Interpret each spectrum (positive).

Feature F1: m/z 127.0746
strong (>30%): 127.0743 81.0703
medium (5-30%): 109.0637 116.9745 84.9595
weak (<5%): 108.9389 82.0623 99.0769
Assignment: Fragments: 109.0637 C7H9O+, 81.0703 C6H9+. Ion C7H11O2+, likely [M+H]+ of C7H10O2; structure open. Estimated probability 0.93. It comes off at 37 s.
Structure candidates for C7H10O2 [M+H]+, most likely first: 30% CC1CC(C)C(=O)C1=O | 11% 1-Cyclohexene-1-carboxylic acid, O=C(O)C1=CCCCC1 | 5% 3,4-Dimethyl-1,2-cyclopentanedione, CC1CC(=O)C(=O)C1C | 5% 3-Methyl-1,2-cyclohexanedione, CC1CCCC(=O)C1=O | 3% 3,3-dimethylcyclopentane-1,2-dione, CC1(C)CCC(=O)C1=O | 46% something else

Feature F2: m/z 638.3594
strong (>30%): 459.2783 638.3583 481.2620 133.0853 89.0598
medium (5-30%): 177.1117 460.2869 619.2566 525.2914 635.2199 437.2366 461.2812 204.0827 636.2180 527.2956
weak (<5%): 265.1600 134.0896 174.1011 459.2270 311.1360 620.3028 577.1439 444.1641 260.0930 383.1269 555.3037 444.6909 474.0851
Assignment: Main product ions: 459.2783 C20H43O11+, 133.0853 C6H13O3+, 89.0598 C4H9O2+. Ion C26H56NO16+, likely [M+NH4]+ of C26H52O16; structure open. Class: Organooxygen compounds. Estimated probability 0.93. It comes off at 156 s.
Structure candidates for C26H52O16 [M+NH4]+, most likely first: 21% OCCOCCOCCOCCOCCOCCOCCOCCOCCOCCOC1OC(CO)C(O)C(O)C1O (in silico) | 79% something else

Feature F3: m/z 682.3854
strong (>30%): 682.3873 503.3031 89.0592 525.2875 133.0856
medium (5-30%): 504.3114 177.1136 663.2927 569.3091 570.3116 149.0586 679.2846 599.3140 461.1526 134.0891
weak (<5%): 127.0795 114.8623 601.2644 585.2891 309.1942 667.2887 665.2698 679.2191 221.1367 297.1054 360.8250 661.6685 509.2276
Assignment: Peaks explained: 503.3031 C22H47O12+, 133.0856 C6H13O3+, 89.0592 C4H9O2+. Composition C28H60NO17+; not identified further. Class: Organooxygen compounds. Estimated probability 0.95. It comes off at 162 s.

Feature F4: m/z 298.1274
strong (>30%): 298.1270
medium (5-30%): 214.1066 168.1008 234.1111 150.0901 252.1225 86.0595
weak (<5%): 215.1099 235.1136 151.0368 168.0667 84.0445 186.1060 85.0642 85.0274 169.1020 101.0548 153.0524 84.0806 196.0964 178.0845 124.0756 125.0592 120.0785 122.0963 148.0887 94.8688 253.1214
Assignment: Ion C14H20NO6+, likely [M+H]+ of C14H19NO6; structure open. Estimated probability 0.77. It comes off at 172 s.

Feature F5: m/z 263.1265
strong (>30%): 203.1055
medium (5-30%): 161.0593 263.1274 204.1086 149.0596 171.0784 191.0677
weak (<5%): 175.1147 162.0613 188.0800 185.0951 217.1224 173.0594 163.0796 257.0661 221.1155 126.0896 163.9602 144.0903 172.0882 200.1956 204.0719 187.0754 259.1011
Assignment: Main product ions: 203.1055 C13H15O2+, 161.0593 C10H9O2+, 149.0596 C9H9O2+. Composition C15H19O4+; not identified further. Estimated probability 1.00. It comes off at 210 s.

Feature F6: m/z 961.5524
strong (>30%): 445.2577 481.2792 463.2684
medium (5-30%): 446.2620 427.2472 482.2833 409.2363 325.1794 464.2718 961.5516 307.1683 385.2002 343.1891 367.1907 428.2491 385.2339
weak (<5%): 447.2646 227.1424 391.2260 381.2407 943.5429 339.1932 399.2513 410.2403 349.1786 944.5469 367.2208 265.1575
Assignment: Composition C52H81O16+; not identified further. Estimated probability 0.93. It comes off at 217 s.

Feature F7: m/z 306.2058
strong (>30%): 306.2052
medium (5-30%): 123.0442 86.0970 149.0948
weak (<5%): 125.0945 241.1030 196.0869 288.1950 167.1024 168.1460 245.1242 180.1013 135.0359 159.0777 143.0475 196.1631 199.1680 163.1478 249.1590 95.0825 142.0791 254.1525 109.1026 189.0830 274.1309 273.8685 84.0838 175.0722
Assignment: Assigned ions: 149.0948 C10H13O+, 125.0945 C8H13O+, 123.0442 C7H7O2+, 86.0970 C5H12N+. Composition C18H28NO3+; not identified further. Estimated probability 0.99. It comes off at 271 s.
Structure candidates for C18H24O3 [M+NH4]+, most likely first: 7% 2-hydroxy-17beta-estradiol, CC12CCC3c4cc(O)c(O)cc4CCC3C1CCC2O | 3% 4-hydroxy-17beta-estradiol, CC12CCC3c4ccc(O)c(O)c4CCC3C1CCC2O | 90% something else

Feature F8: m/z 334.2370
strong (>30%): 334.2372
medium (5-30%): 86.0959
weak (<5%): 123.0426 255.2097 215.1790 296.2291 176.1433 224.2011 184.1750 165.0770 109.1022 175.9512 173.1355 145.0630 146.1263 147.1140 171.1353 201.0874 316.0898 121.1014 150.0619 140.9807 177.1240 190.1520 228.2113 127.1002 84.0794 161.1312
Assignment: Main product ions: 255.2097 C19H27+, 224.2011 C14H26NO+, 215.1790 C16H23+, 176.1433 C12H18N+, 123.0426 C7H7O2+, 86.0959 C5H12N+. Composition C20H32NO3+; not identified further. Estimated probability 0.96. It comes off at 308 s.

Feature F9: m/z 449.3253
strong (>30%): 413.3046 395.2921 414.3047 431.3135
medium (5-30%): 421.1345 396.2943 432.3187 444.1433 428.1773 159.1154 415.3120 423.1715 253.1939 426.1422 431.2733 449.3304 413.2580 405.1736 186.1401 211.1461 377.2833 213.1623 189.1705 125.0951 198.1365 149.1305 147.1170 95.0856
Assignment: Composition C27H45O5+; not identified further. Class: Steroids and steroid derivatives. Estimated probability 0.97. It comes off at 310 s.

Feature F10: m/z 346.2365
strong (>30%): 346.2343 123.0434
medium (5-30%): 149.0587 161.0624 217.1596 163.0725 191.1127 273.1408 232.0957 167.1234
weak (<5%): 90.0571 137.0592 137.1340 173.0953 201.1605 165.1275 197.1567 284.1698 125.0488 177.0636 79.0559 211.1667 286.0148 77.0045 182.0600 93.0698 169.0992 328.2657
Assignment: Composition C21H32NO3+; not identified further. Estimated probability 0.94. It comes off at 317 s.

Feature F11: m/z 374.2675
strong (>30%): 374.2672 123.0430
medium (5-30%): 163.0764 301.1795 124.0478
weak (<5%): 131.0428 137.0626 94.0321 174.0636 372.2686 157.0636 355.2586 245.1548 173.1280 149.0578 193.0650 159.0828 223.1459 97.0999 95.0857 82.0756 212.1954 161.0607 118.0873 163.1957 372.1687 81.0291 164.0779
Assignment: Composition C23H36NO3+; not identified further. Estimated probability 0.90. It comes off at 350 s.

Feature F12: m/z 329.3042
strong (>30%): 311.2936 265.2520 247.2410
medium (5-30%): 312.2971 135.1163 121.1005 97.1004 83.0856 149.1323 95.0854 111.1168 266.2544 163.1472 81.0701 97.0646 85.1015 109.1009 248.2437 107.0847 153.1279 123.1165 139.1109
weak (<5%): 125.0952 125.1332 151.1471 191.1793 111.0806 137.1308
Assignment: Assigned ions: 311.2936 C20H39O2+, 265.2520 C18H33O+, 247.2410 C18H31+, 135.1163 C10H15+. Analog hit: Methyl 12-hydroxyoctadecanoate | CCCCCCC(O)CCCCCCCCCCC(=O)OC | [M+H]+ | delta +14.0157 | +CH2. Ion C20H41O3+, neutral C20H40O3. Likely change: one more CH2 (methylated form or homolog). The link is tentative. It comes off at 457 s.

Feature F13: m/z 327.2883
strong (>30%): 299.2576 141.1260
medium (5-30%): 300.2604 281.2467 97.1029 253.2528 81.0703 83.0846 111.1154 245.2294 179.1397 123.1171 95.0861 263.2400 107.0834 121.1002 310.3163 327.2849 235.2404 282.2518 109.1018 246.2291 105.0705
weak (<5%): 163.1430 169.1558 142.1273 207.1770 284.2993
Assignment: Ion C20H39O3+, likely [M+H]+ of C20H38O3; structure open. Estimated probability 0.97. It comes off at 464 s.
Structure candidates for C20H38O3 [M+H]+, most likely first: 25% ethyl 10-oxooctadecanoate, CCCCCCCCC(=O)CCCCCCCCC(=O)OCC | 75% something else

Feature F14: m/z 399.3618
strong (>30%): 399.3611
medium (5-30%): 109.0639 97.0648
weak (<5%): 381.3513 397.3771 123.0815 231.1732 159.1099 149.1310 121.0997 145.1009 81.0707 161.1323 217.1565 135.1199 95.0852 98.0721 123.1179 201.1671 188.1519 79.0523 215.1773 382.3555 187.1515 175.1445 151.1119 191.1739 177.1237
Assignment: Composition C28H47O+; not identified further. Class: Steroids and steroid derivatives. Estimated probability 1.00. It comes off at 577 s.

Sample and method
Organism or sample type: Homo sapiens
Mass spectrometer: maXis
Study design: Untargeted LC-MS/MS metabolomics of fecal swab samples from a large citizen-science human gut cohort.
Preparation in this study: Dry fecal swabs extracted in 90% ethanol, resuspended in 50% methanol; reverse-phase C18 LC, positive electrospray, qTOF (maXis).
Clinical group: healthy
Extract: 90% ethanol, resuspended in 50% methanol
Material: feces
Data set: AmericanGut3K dataset
MassIVE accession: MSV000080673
